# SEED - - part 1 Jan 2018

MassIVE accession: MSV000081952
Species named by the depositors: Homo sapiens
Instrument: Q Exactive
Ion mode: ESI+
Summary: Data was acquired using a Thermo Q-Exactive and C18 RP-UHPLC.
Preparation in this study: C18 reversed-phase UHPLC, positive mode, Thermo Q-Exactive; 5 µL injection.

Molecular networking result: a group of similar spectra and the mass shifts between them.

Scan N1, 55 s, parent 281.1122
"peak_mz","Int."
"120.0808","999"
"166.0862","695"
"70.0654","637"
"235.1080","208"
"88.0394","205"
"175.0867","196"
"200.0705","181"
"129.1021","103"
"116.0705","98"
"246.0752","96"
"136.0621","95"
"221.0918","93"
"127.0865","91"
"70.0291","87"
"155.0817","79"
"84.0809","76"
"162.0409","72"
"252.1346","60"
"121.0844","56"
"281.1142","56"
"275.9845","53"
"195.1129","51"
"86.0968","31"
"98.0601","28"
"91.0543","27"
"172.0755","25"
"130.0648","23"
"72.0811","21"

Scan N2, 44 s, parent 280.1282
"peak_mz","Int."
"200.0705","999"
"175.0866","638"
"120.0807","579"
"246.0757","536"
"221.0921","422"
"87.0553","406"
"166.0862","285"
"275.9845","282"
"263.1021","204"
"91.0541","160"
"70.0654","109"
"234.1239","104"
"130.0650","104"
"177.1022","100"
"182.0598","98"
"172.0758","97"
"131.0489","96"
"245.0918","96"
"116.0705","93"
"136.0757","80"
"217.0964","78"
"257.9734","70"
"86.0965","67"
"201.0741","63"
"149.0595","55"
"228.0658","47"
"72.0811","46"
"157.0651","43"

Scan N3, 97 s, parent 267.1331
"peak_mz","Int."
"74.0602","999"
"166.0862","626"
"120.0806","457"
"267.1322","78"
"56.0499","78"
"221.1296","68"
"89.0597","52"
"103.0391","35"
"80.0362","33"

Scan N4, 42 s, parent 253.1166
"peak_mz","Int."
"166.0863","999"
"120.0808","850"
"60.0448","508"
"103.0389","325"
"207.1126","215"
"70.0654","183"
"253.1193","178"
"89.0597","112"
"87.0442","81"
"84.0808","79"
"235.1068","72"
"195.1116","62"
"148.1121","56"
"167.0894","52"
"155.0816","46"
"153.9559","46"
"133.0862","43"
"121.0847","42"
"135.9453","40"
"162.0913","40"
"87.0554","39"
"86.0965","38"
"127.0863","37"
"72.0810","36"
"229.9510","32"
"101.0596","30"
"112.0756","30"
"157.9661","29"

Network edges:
N1 vs N2: delta m/z 0.9840, +O -HN
N1 vs N4: delta m/z 27.9956, +CO
N3 vs N4: delta m/z 14.0165, +CH2

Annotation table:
N2: asparaginyl-phenylalanine, C13H17N3O4, [M+H]+, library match (level 2). SMILES O=C(N)CC(N)C(=O)NC(Cc1ccccc1)C(=O)O. (Organic acids and derivatives / Carboxylic acids and derivatives)
N1: The precursor loses CH2O2 (formic acid (or H2O + CO)) to 235.1080. Characteristic ions: 120.0808 phenylalanine immonium. Tentative: Asp-Phe (C13H16N2O5, [M+H]+), NC(CC(=O)O)C(O)=NC(Cc1ccccc1)C(=O)O, or a close isomer. Belongs to Organic acids and derivatives / Carboxylic acids and derivatives.
N4: C12H16N2O4, [M+H]+: Ser-phe or an isomer (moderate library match). NC(CO)C(=O)NC(Cc1ccccc1)C(=O)O. Belongs to Organic acids and derivatives / Carboxylic acids and derivatives.
N3: Fragments: 166.0862 C9H12NO2+, 74.0602 C3H8NO+. Level 2: H-Thr-Phe-OH | C13H18N2O4 | [M+H]+ | C(c1ccccc1)C(NC(=O)C(N)C(C)O)C(=O)O. Class: Organic acids and derivatives > Carboxylic acids and derivatives.
